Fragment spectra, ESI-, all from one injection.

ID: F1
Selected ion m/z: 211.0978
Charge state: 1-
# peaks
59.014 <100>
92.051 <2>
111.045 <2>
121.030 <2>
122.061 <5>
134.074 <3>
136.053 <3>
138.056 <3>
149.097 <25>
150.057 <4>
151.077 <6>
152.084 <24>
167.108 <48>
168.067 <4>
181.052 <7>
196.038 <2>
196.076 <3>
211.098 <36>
Peaks explained: 167.108 C10H15O2-, 149.097 C10H13O-, 59.014 C2H3O2-. Ion C11H15O4-, likely [M-H]- of C11H16O4; structure open. CE 27.5.
Candidates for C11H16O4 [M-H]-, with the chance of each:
CC1=CC(O)=C(C)C(C)C1(O)CC(=O)O, p=0.10
CC1=CC(=O)CC(C)(C)C1(O)CC(=O)O (in silico), p=0.05
something else, p=0.85

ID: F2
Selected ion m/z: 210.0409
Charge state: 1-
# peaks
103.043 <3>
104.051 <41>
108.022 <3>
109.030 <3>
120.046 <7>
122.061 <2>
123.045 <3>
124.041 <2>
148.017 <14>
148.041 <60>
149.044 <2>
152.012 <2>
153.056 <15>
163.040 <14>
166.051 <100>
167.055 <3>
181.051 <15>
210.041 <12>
Ion C9H8NO5-, likely [M-H]- of C9H9NO5; structure open. CE 27.5.
Candidates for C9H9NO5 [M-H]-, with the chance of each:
Betalamic acid, O=CC=C1C=C(C(=O)O)NC(C(=O)O)C1, p=0.07
O=C(O)C(=O)C=CC1=CNC(C(=O)O)C1, p=0.06
O=CC(C(=O)O)=C1C=CNC(C(=O)O)C1, p=0.05
something else, p=0.82

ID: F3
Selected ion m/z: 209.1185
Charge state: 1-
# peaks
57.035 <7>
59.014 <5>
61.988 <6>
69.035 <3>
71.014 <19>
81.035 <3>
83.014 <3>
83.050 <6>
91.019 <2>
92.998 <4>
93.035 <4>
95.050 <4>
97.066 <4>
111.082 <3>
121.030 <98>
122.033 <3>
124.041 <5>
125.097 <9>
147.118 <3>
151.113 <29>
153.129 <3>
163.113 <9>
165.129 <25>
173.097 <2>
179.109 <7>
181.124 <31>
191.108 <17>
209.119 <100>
Fragment formulas: 181.124 C11H17O2-, 121.030 C7H5O2-. Composition C12H17O3-; not identified further. CE 27.5.

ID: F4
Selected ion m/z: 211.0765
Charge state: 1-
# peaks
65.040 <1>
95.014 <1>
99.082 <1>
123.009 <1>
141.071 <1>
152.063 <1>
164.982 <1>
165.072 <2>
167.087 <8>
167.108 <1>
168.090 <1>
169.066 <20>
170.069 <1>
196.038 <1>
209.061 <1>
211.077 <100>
Composition C14H11O2-; not identified further. CE 27.5.

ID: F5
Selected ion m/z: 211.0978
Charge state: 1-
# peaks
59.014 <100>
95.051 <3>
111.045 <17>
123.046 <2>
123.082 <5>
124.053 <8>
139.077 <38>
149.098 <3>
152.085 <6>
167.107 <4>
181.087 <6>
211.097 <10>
Ion C11H15O4-, likely [M-H]- of C11H16O4; structure open. CE 27.5.
Candidates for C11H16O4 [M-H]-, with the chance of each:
CC1(C)CC(=O)C(CCC(=O)O)=C(O)C1, p=0.19
something else, p=0.81

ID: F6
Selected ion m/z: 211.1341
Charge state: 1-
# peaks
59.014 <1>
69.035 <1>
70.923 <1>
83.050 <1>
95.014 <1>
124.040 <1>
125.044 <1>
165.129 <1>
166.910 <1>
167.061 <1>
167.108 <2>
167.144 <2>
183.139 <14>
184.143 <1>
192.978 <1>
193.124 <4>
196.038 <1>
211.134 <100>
Composition C12H19O3-; not identified further. CE 27.5.

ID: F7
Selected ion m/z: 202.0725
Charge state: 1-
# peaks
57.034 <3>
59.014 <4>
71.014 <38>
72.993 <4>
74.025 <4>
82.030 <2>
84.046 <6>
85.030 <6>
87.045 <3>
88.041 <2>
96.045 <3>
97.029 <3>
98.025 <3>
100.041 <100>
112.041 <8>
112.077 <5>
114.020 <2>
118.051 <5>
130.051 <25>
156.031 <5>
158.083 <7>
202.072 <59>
Fragments: 130.051 C5H8NO3-, 112.041 C5H6NO2-, 100.041 C4H6NO2-, 71.014 C3H3O2-. Composition C8H12NO5-; not identified further. CE 27.5.

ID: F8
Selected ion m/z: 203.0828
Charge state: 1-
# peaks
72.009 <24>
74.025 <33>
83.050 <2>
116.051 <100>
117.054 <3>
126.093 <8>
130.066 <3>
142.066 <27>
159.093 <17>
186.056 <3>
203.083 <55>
Main product ions: 142.066 C10H8N-, 116.051 C8H6N-, 74.025 C2H4NO2-, 72.009 C2H2NO2-. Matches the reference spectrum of Tryptophan. Formula C11H12N2O2, ion [M-H]-, structure NC(Cc1c[nH]c2ccccc12)C(=O)O. CE 27.5.

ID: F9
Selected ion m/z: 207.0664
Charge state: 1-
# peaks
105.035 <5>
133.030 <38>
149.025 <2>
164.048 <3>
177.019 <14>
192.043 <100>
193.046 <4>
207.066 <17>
Level 2: Methyl ferulate | C11H12O4 | [M-H]- | COC(=O)C=Cc1ccc(O)c(OC)c1. CE 27.5.

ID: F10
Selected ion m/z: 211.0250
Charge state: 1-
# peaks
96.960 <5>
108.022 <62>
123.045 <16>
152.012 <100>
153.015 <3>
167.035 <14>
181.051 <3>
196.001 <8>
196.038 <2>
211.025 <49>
Ion C9H7O6-, likely [M-H]- of C9H8O6; structure open. CE 27.5.
Candidates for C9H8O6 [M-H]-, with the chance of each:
5-Carboxyvanillic acid, COc1cc(C(=O)O)cc(C(=O)O)c1O, p=0.25
something else, p=0.75

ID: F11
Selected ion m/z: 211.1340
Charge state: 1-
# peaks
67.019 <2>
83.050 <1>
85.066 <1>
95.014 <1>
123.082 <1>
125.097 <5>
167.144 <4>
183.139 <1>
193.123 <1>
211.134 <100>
Peaks explained: 167.144 C11H19O-, 125.097 C8H13O-. Composition C12H19O3-; not identified further. CE 27.5.

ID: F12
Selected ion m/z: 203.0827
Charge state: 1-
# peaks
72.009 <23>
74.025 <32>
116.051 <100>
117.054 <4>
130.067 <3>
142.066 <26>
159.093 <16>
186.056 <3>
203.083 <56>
Marker ions: 74.025 glycinate. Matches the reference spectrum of Tryptophan. Formula C11H12N2O2, ion [M-H]-, structure NC(Cc1c[nH]c2ccccc12)C(=O)O. CE 27.5.

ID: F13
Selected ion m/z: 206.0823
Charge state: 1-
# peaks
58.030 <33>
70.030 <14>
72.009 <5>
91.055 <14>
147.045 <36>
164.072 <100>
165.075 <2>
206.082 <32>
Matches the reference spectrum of N-acetylphenylalanine. Formula C11H13NO3, ion [M-H]-, structure C(C)(=O)NC(Cc1ccccc1)C(=O)O. CE 27.5.

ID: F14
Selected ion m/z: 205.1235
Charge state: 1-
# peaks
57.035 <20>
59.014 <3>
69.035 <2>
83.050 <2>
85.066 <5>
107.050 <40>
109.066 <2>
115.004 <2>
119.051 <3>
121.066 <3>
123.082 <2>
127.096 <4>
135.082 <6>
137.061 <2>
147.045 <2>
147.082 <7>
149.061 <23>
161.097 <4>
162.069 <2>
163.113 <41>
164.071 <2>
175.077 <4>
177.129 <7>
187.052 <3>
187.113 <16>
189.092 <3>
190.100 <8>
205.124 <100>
Composition C13H17O2-; not identified further. CE 27.5.

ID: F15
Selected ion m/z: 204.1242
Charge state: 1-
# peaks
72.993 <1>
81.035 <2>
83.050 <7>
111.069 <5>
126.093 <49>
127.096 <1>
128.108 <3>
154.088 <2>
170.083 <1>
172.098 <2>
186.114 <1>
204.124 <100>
Assigned ions: 172.098 C8H14NO3-, 128.108 C7H14NO-, 126.093 C7H12NO-, 83.050 C5H7O-. Ion C9H18NO4-, likely [M-H]- of C9H19NO4; structure open. CE 27.5.

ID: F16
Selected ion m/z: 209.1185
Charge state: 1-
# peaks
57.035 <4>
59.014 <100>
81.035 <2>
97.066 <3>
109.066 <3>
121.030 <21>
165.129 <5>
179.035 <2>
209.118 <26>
Fragment formulas: 165.129 C11H17O-, 97.066 C6H9O-, 59.014 C2H3O2-, 57.035 C3H5O-. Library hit: Jasmonic acid; C12H18O3; [M-H]-; CCC=CCC1C(=O)CCC1CC(=O)O. CE 27.5.

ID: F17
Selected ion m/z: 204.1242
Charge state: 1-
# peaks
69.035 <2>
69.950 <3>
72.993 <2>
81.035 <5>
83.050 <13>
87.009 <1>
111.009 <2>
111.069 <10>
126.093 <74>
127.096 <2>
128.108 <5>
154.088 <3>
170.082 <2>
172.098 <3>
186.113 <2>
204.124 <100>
Fragments: 128.108 C7H14NO-, 126.093 C7H12NO-, 83.050 C5H7O-. Ion C9H18NO4-, likely [M-H]- of C9H19NO4; structure open. CE 27.5.

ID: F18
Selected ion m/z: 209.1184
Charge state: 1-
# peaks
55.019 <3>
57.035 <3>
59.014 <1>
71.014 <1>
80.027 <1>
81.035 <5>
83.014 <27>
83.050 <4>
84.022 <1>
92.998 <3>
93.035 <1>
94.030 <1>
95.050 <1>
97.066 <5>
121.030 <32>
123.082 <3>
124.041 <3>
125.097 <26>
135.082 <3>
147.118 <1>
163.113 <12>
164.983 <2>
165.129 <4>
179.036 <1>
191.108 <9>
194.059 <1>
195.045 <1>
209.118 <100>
Composition C12H17O3-; not identified further. CE 27.5.

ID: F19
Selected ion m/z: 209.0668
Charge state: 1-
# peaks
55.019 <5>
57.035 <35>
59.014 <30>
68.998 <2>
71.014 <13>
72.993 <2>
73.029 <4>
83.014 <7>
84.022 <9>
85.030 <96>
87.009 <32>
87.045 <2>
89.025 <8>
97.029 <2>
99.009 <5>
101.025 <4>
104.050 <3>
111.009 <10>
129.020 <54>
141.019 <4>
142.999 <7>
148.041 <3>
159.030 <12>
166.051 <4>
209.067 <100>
Ion C7H13O7-, likely [M-H]- of C7H14O7; structure open. CE 27.5.
Candidates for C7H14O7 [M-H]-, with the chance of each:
2,4,5,6-tetrahydroxy-3-methoxyhexanoic acid, COC(C(O)C(=O)O)C(O)C(O)CO (in silico), p=0.12
COC(CO)C(O)C(O)C(O)C(=O)O (in silico), p=0.03
something else, p=0.85

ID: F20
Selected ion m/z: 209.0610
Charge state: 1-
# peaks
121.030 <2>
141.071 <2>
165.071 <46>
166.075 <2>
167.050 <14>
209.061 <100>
Ion C14H9O2-, likely [M-H]- of C14H10O2; structure open. CE 27.5.
Candidates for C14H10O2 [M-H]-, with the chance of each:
phenanthrene-2,4-diol, Oc1cc(O)c2c(ccc3ccccc32)c1, p=0.11
anthracene-1,3-diol, Oc1cc(O)c2cc3ccccc3cc2c1, p=0.06
phenanthrene-1,3-diol, Oc1cc(O)c2ccc3ccccc3c2c1 (in silico), p=0.04
something else, p=0.79

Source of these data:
Species named by the depositors: Amorpha fruticosa
Acquired on: Q Exactive
Title: Reference metabolome of Amorpha fruticosa, several tissues, redundant spectra removed
